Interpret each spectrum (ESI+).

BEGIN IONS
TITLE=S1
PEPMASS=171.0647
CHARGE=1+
42.0458 6
43.0173 21 C2H3O+ loss of C6H8O3
53.9380 13
69.0330 6 C4H5O+ loss of C4H6O3
70.0389 6
81.0338 9 C5H5O+ loss of C3H6O3
82.0402 39
85.0275 6 C4H5O2+ loss of C4H6O2
108.0188 6
110.0360 28
114.0300 5
126.0302 14
127.0368 9 C6H7O3+ loss of C2H4O
138.0297 35
141.0176 7 C6H5O4+ loss of C2H6
155.0326 13 C7H7O4+ loss of CH4
156.0425 8
171.0644 100 C8H11O4+ precursor
END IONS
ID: Likely formula C8H10O4 ([M+H]+, ion C8H11O4+). Confidence 0.96. RT 1.2 min.
Chance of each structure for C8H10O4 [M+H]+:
- 0.23 2,3-dimethoxy-6-methylpyran-4-one, COc1oc(C)cc(=O)c1OC
- 0.12 3,5-dimethoxy-2-methylpyran-4-one, COc1coc(C)c(OC)c1=O
- 0.03 COc1c(C)oc(C)c(O)c1=O (in silico)
- 0.62 none of these

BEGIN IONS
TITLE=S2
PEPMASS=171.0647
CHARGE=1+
41.0373 24 C3H5+ loss of C5H6O4
43.0173 100 C2H3O+ loss of C6H8O3
44.0250 14
44.0493 9
51.0227 11 C4H3+ loss of C4H8O4
53.0371 77 C4H5+ loss of C4H6O4
53.9392 14
64.0294 12
67.0173 15 C4H3O+ loss of C4H8O3
69.0333 14 C4H5O+ loss of C4H6O3
70.0416 15
72.0194 21
80.0234 10
92.0272 8
108.0186 11
109.0272 26 C6H5O2+ loss of C2H6O2
125.0230 22 C6H5O3+ loss of C2H6O
127.0377 17 C6H7O3+ loss of C2H4O
END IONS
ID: Likely formula C8H10O4 ([M+H]+, ion C8H11O4+). Confidence 0.94. RT 1.2 min.
Chance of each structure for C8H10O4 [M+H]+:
- 0.23 2,3-dimethoxy-6-methylpyran-4-one, COc1oc(C)cc(=O)c1OC
- 0.04 COc1c(CO)oc(C)cc1=O (in silico)
- 0.73 none of these

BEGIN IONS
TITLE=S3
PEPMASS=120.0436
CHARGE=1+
65.0378 12 C5H5+ loss of C2HNO
92.0481 76 C6H6N+ loss of CO
92.9807 1
120.0436 100 C7H6NO+ precursor
END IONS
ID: Likely formula C7H5NO ([M+H]+, ion C7H6NO+). Confidence 0.93. RT 1.3 min.
Chance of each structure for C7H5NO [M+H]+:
- 0.30 4-Hydroxybenzonitrile, N#Cc1ccc(O)cc1
- 0.12 Anthranil, c1ccc2nocc2c1
- 0.10 2-Hydroxybenzonitrile, N#Cc1ccccc1O
- 0.08 Benzisoxazole, c1ccc2oncc2c1
- 0.40 none of these

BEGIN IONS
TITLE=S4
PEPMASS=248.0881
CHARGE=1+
81.0336 69 C5H5O+ loss of C6H10NNaO3
86.0953 100 C5H12N+ loss of C6H3NaO4
106.0624 27 C5H9NNa+ loss of C6H6O4
123.0867 55
END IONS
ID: Likely formula C11H15NO4 ([M+Na]+, ion C11H15NNaO4+). This ion alone may not settle the call. Confidence 0.91. RT 1.3 min.

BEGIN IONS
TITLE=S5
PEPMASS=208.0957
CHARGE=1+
43.0172 2
55.0540 38 C4H7+ loss of C7H7NO3
83.0474 16 C5H7O+ loss of C6H7NO2
84.9591 32
101.0582 55 C5H9O2+ loss of C6H5NO
105.0504 2
108.0437 63 C6H6NO+ loss of C5H8O2
116.0121 17
120.0810 10 C8H10N+ loss of C3H4O3
122.0587 21 C7H8NO+ loss of C4H6O2
125.9858 27
134.0972 6 C9H12N+ loss of C2H2O3
136.0375 10 C7H6NO2+ loss of C4H8O
140.0330 4 C6H6NO3+ loss of C5H8
150.0900 25 C9H12NO+ loss of C2H2O2
162.0906 7 C10H12NO+ loss of CH2O2
180.1000 100 C10H14NO2+ loss of CO
208.0952 87 C11H14NO3+ precursor
END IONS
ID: Ion formula C11H14NO3+; adduct and structure open. Confidence 0.99. RT 1.3 min.

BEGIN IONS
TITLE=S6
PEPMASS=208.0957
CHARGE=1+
40.9696 8
41.0370 14 C3H5+ loss of C8H9NO3
53.0374 27 C4H5+ loss of C7H9NO3
55.0183 5 C3H3O+ loss of C8H11NO2
55.0536 100 C4H7+ loss of C7H7NO3
59.0493 18 C3H7O+ loss of C8H7NO2
60.9861 4
65.0379 13 C5H5+ loss of C6H9NO3
68.0508 4
77.0372 10 C6H5+ loss of C5H9NO3
78.0324 4 C5H4N+ loss of C6H10O3
80.0484 40 C5H6N+ loss of C6H8O3
84.9587 37
92.0473 13
102.9432 8
105.0577 12
120.9527 10
132.9027 6
END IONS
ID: Ion formula C11H14NO3+; adduct and structure open. Confidence 1.00. RT 1.3 min.

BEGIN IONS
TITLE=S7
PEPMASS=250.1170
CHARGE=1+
42.0329 3
44.9780 2
70.0649 11 C4H8N+ loss of C8H8N2O3
78.0342 2
95.0590 6 C5H7N2+ loss of C7H9NO3
105.0682 2
110.0575 2
123.0182 5 C5H3N2O2+ loss of C7H13NO
123.0295 2
134.0974 3
147.0889 1
149.9063 1
152.9301 1
176.1186 3
204.0614 2
204.1125 100 C11H14N3O+ loss of CH2O2
250.1180 23 C12H16N3O3+ precursor
END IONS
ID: Ion formula C12H16N3O3+; adduct and structure open. Confidence 0.99. RT 1.3 min.

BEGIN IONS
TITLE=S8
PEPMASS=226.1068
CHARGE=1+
44.0492 7 C2H6N+ loss of C9H10O4
53.0370 8 C4H5+ loss of C7H11NO4
55.0539 81 C4H7+ loss of C7H9NO4
71.0491 7 C4H7O+ loss of C7H9NO3
80.0486 61 C5H6N+ loss of C6H10O4
83.0476 26 C5H7O+ loss of C6H9NO3
93.0697 7 C7H9+ loss of C4H7NO4
101.0586 93 C5H9O2+ loss of C6H7NO2
108.0438 60 C6H6NO+ loss of C5H10O3
110.0579 7 C6H8NO+ loss of C5H8O3
113.9860 8
118.0659 11 C8H8N+ loss of C3H8O4
120.0804 30 C8H10N+ loss of C3H6O4
122.0597 18 C7H8NO+ loss of C4H8O3
138.9632 11
150.0909 22 C9H12NO+ loss of C2H4O3
180.1001 100 C10H14NO2+ loss of CH2O2
190.0854 8 C11H12NO2+ loss of 2 H2O
END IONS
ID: Likely formula C11H15NO4 ([M+H]+, ion C11H16NO4+). Confidence 0.99. RT 1.3 min.
Chance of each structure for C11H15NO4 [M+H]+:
- 0.12 5-[2-formyl-5-(hydroxymethyl)pyrrol-1-yl]pentanoic acid, O=Cc1ccc(CO)n1CCCCC(=O)O (in silico)
- 0.88 none of these

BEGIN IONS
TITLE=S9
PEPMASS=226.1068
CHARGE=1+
43.0172 11 C2H3O+ loss of C9H13NO3
45.0328 7 C2H5O+ loss of C9H11NO3
51.0227 9 C4H3+ loss of C7H13NO4
53.0369 13 C4H5+ loss of C7H11NO4
55.0540 100 C4H7+ loss of C7H9NO4
57.9324 10
59.0478 37 C3H7O+ loss of C8H9NO3
77.0380 5 C6H5+ loss of C5H11NO4
78.0339 9 C5H4N+ loss of C6H12O4
80.0491 66 C5H6N+ loss of C6H10O4
94.0626 9
106.0633 24 C7H8N+ loss of C4H8O4
108.0434 18 C6H6NO+ loss of C5H10O3
115.0552 5 C9H7+ loss of C2H9NO4
120.0800 8 C8H10N+ loss of C3H6O4
120.9496 7
134.0964 8 C9H12N+ loss of C2H4O4
146.0591 5 C9H8NO+ loss of C2H8O3
END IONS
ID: Likely formula C11H15NO4 ([M+H]+, ion C11H16NO4+). Confidence 0.94. RT 1.3 min.

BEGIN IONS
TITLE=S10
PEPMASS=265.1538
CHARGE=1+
55.0537 3 C4H7+
72.0802 100 C4H10N+ valine immonium
120.0799 8 C8H10N+ phenylalanine immonium
166.0856 26 C9H12NO2+ (*NC(Cc1ccccc1)C(=O)O)
219.1074 1
219.1486 3 C13H19N2O+ loss of CH2O2
265.1534 18 C14H21N2O3+ precursor
END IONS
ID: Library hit: Valylphenylalanine; C14H20N2O3; [M+H]+; O=C(NC(Cc1ccccc1)C(=O)O)C(N)C(C)C. RT 1.5 min.

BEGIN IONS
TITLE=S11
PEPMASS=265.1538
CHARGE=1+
55.0537 76 C4H7+
56.0486 2 C3H6N+
56.9652 1
57.0569 8
58.0595 1
72.0803 100 C4H10N+ valine immonium
93.0694 1 C7H9+ (*Cc1ccccc1)
98.9739 2
103.0520 3
109.0752 1
120.0804 18 C8H10N+ phenylalanine immonium
162.0554 2
177.0647 1
END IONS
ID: [M+H]+, C14H20N2O3, CC(C)C(N)C(=O)NC(Cc1ccccc1)C(=O)O, Valylphenylalanine [level 2]. RT 1.5 min.

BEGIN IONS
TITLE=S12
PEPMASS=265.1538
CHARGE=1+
55.0539 2 C4H7+
72.0804 100 C4H10N+ valine immonium
120.0802 7 C8H10N+ phenylalanine immonium
166.0851 23 C9H12NO2+ (*NC(Cc1ccccc1)C(=O)O)
219.1480 2 C13H19N2O+ loss of CH2O2
265.1541 13 C14H21N2O3+ precursor
END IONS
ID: Level 2: Valylphenylalanine | C14H20N2O3 | [M+H]+ | CC(C)C(N)C(=O)NC(Cc1ccccc1)C(=O)O. RT 1.5 min.

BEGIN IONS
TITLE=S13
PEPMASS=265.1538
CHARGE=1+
55.0539 5
72.0801 87 C4H10N+ valine immonium
93.0681 2 C7H9+ (*Cc1ccccc1)
103.0519 1
118.0852 4
120.0804 100 C8H10N+ phenylalanine immonium
166.0858 20 C9H12NO2+ (*NC(Cc1ccccc1)C(=O)O)
202.1247 1
219.1491 11
220.1472 2
247.0223 1
265.1537 22 C14H21N2O3+ precursor
END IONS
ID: [M+H]+, C14H20N2O3, CC(C)C(N)C(=O)NC(Cc1ccccc1)C(=O)O, Valylphenylalanine [level 2]. RT 1.5 min.

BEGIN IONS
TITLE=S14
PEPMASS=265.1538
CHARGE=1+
42.0326 3
53.0372 3
55.0537 45 C4H7+
55.9335 1
57.0568 3
63.0219 1
72.0805 51 C4H10N+ loss of C10H11NO3
77.0376 12 C6H5+ loss of C8H16N2O3
79.0525 2 C6H7+ loss of C8H14N2O3
91.0528 6 C7H7+ loss of C7H14N2O3
93.0686 11 C7H9+ loss of C7H12N2O3
103.0307 1
103.0535 35 C8H7+ loss of C6H14N2O3
119.0711 2
120.0803 100 C8H10N+ loss of C6H11NO3
149.1078 2
150.9235 1
190.0694 1
END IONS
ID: C14H20N2O3, [M+H]+: Valylphenylalanine or an isomer (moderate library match). CC(C)C(N)C(=O)NC(Cc1ccccc1)C(=O)O. RT 1.5 min.

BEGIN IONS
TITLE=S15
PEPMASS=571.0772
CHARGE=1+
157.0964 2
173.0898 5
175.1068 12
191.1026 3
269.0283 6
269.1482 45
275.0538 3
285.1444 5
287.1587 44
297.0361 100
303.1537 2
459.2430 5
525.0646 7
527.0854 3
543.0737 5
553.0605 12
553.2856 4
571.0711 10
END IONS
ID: Not annotated. RT 1.6 min.

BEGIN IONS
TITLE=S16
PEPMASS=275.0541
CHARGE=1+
69.0329 3 C4H5O+
129.0696 1
147.0799 1
163.0749 1
173.0590 4 C11H9O2+ loss of C3H2O4
175.0747 3 C11H11O2+ loss of C3O4
189.0162 2
191.0692 19 C11H11O3+ loss of C3O3
193.0485 1
201.0539 4 C12H9O3+ loss of C2H2O3
203.0697 4 C12H11O3+ loss of C2O3
213.0535 4 C13H9O3+ loss of CH2O3
219.0644 46 C12H11O4+ loss of C2O2
229.0484 11 C13H9O4+ loss of CH2O2
231.0643 14 C13H11O4+ loss of CO2
247.0591 38 C13H11O5+ loss of CO
257.0437 31 C14H9O5+ loss of H2O
275.0543 100 C14H11O6+ precursor
END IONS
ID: Likely formula C14H10O6 ([M+H]+, ion C14H11O6+). Confidence 0.71. RT 1.6 min.
Chance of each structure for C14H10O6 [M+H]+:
- 0.06 3,4,8,9-tetrahydroxy-1-methylbenzo[c]chromen-6-one, Cc1cc(O)c(O)c2oc(=O)c3cc(O)c(O)cc3c12
- 0.04 3,4,9,10-tetrahydroxy-8-methylbenzo[c]chromen-6-one, Cc1cc2c(=O)oc3c(O)c(O)ccc3c2c(O)c1O
- 0.04 1,2,3-trihydroxy-6-methoxyxanthen-9-one, COc1ccc2c(=O)c3c(O)c(O)c(O)cc3oc2c1
- 0.86 none of these

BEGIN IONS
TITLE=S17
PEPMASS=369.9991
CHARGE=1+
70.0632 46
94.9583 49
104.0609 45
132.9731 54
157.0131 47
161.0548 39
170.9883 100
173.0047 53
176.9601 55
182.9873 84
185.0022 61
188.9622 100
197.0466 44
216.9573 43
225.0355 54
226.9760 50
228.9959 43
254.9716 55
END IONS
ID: No annotation. RT 1.6 min.

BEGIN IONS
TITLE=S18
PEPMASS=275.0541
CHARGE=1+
69.0331 5 C4H5O+
147.0800 2
173.0596 4 C11H9O2+ loss of C3H2O4
175.0741 3 C11H11O2+ loss of C3O4
177.0542 2 C10H9O3+ loss of C4H2O3
189.0178 2
191.0689 15 C11H11O3+ loss of C3O3
201.0552 8 C12H9O3+ loss of C2H2O3
203.0694 3 C12H11O3+ loss of C2O3
213.0538 3 C13H9O3+ loss of CH2O3
216.0416 1
219.0647 46 C12H11O4+ loss of C2O2
229.0493 13 C13H9O4+ loss of CH2O2
231.0637 8 C13H11O4+ loss of CO2
247.0591 41 C13H11O5+ loss of CO
252.1532 1
257.0433 34 C14H9O5+ loss of H2O
275.0540 100 C14H11O6+ precursor
END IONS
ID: Likely formula C14H10O6 ([M+H]+, ion C14H11O6+). Confidence 0.71. RT 1.7 min.
Chance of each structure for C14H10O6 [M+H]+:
- 0.06 3,4,8,9-tetrahydroxy-1-methylbenzo[c]chromen-6-one, Cc1cc(O)c(O)c2oc(=O)c3cc(O)c(O)cc3c12
- 0.04 3,4,9,10-tetrahydroxy-8-methylbenzo[c]chromen-6-one, Cc1cc2c(=O)oc3c(O)c(O)ccc3c2c(O)c1O
- 0.04 1,2,3-trihydroxy-6-methoxyxanthen-9-one, COc1ccc2c(=O)c3c(O)c(O)c(O)cc3oc2c1
- 0.86 none of these

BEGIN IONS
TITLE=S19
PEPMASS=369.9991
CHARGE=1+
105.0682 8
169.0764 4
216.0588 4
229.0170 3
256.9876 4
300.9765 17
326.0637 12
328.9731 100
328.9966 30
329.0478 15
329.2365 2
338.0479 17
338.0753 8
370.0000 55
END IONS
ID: Not annotated. RT 1.7 min.

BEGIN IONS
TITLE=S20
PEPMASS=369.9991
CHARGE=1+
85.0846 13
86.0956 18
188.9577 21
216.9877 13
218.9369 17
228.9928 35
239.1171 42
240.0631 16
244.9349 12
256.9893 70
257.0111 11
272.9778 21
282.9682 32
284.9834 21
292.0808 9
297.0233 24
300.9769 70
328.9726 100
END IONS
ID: Not annotated. RT 1.7 min.

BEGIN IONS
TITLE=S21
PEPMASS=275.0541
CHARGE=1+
41.0368 31 C3H5+
67.0521 17
68.9955 23 C3HO2+
69.0329 24 C4H5O+
77.0378 100 C6H5+ loss of C8H6O6
79.0523 19 C6H7+ loss of C8H4O6
91.0537 44 C7H7+ loss of C7H4O6
95.0489 16 C6H7O+ loss of C8H4O5
105.0327 39 C7H5O+ loss of C7H6O5
115.0537 70 C9H7+ loss of C5H4O6
117.0689 18
123.0431 25 C7H7O2+ loss of C7H4O4
128.0605 67
131.0489 29 C9H7O+ loss of C5H4O5
173.0589 37 C11H9O2+ loss of C3H2O4
177.0558 16 C10H9O3+ loss of C4H2O3
189.0158 24
191.0683 23 C11H11O3+ loss of C3O3
END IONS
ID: Ion formula probably C14H11O6+. Confidence 0.74. RT 1.7 min.

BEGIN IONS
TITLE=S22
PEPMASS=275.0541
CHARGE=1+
41.0389 19 C3H5+
69.0327 31 C4H5O+
83.0592 27
103.0516 22
117.0693 22
135.0795 14
141.0695 14 C11H9+ loss of C3H2O6
148.0039 22
163.0755 23
173.0568 18
191.0682 100 C11H11O3+ loss of C3O3
192.9370 34
193.0486 22 C10H9O4+ loss of C4H2O2
201.0523 42 C12H9O3+ loss of C2H2O3
203.0694 24 C12H11O3+ loss of C2O3
219.0650 65 C12H11O4+ loss of C2O2
227.9150 25
247.0586 46 C13H11O5+ loss of CO
END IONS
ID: Ion formula C14H11O6+; adduct and structure open. Confidence 0.96. RT 1.7 min.

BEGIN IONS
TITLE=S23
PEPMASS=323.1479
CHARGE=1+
79.0547 1
95.0857 2
109.1008 3
175.0380 13 C10H7O3+ loss of C7H16O3
187.0375 3
189.0527 6 C11H9O3+ loss of C6H14O3
191.0305 2
193.0482 3
199.0389 1
203.0719 1
205.0486 2
259.1319 5 C16H19O3+ loss of CH2O2 + H2O
261.1457 1
269.1172 12 C17H17O3+ loss of 3 H2O
287.1270 100 C17H19O4+ loss of 2 H2O
288.1329 2
305.1363 3
323.1449 2 C17H23O6+ precursor
END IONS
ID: Likely formula C17H22O6 ([M+H]+, ion C17H23O6+). Confidence 0.92. RT 2.1 min.

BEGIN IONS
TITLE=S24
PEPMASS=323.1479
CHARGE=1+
81.0693 2
95.0851 3
173.1316 2
175.0381 14 C10H7O3+ loss of C7H16O3
187.0389 3
189.0533 6 C11H9O3+ loss of C6H14O3
191.0331 2
193.0483 4 C10H9O4+ loss of C7H14O2
203.0324 6
203.0705 3
215.0683 2
217.0492 2
227.0685 2
259.1321 7 C16H19O3+ loss of CH2O2 + H2O
269.1161 16 C17H17O3+ loss of 3 H2O
287.1272 100 C17H19O4+ loss of 2 H2O
305.1367 8 C17H21O5+ loss of H2O
323.1483 2 C17H23O6+ precursor
END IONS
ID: Likely formula C17H22O6 ([M+H]+, ion C17H23O6+). Confidence 0.93. RT 2.2 min.

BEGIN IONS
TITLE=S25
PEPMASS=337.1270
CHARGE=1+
199.0371 1
217.0517 1
255.1030 2
273.1137 2
274.3254 1
283.0957 2
301.0503 1
301.1063 23 C17H17O5+ loss of 2 H2O
301.1450 1
319.1172 65 C17H19O6+ loss of H2O
337.1277 100 C17H21O7+ precursor
END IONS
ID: Likely formula C17H20O7 ([M+H]+, ion C17H21O7+). Confidence 0.96. RT 2.2 min.

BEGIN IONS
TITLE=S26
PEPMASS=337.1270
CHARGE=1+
189.0526 1
191.0347 1
255.1040 3
273.1117 1
275.1234 2
283.0957 2 C17H15O4+ loss of 3 H2O
289.1196 1
295.9859 1
296.0038 1
299.7582 1
301.1050 15 C17H17O5+ loss of 2 H2O
318.7409 1
319.1163 47 C17H19O6+ loss of H2O
335.3907 1
337.1270 100 C17H21O7+ precursor
END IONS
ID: Likely formula C17H20O7 ([M+H]+, ion C17H21O7+). Confidence 0.96. RT 2.2 min.

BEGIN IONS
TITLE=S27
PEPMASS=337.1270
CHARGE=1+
79.0528 36 C6H7+
81.0688 60 C6H9+
95.0859 35 C7H11+
107.0468 25
119.0489 23 C8H7O+
131.0849 26 C10H11+
145.0290 28 C9H5O2+ loss of C8H16O5
147.0769 23
147.0930 23
159.1161 33 C12H15+ loss of C5H6O7
173.0229 58
175.0388 100 C10H7O3+ loss of C7H14O4
187.0378 67 C11H7O3+ loss of C6H14O4
189.0177 45
189.0534 49 C11H9O3+ loss of C6H12O4
199.0376 36
201.0180 31
203.0317 37 C11H7O4+ loss of C6H14O3
END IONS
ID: Likely formula C17H20O7 ([M+H]+, ion C17H21O7+). Confidence 0.90. RT 2.2 min.

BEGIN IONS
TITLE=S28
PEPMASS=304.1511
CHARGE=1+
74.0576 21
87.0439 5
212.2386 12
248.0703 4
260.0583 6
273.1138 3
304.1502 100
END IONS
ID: Unknown. RT 2.3 min.

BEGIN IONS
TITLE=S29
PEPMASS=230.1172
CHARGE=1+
79.0549 2
80.0481 9 C5H6N+ loss of C9H10O2
91.0524 1
93.0556 4
103.0550 8 C8H7+ loss of C6H9NO2
105.0692 100 C8H9+ loss of C6H7NO2
107.0480 5 C7H7O+ loss of C7H9NO
115.0549 4
117.0694 7 C9H9+ loss of C5H7NO2
141.0694 5 C11H9+ loss of C3H7NO2
143.0824 6
154.0647 2
172.1107 9 C12H14N+ loss of C2H2O2
182.0989 2
184.1115 24 C13H14N+ loss of CH2O2
187.0390 3
212.0528 6
212.1028 18
END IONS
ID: Likely formula C14H15NO2 ([M+H]+, ion C14H16NO2+). Confidence 0.97. RT 2.4 min.
Chance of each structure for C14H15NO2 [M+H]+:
- 0.30 Ganodine, O=Cc1ccc(CO)n1CCc1ccccc1
- 0.06 O=C(CO)c1cccn1CCc1ccccc1 (in silico)
- 0.64 none of these

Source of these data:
Sample origin: Penicillium atrosanguineum
Instrument: 6545 Q-TOF LC/MS
Extract: methanol 1:1
Strain: 34669
Medium: MEA-OX
Genotype: wild type
Time: 11 days
Study: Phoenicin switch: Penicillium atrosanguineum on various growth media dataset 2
Tags: Penicillium, phoenicin
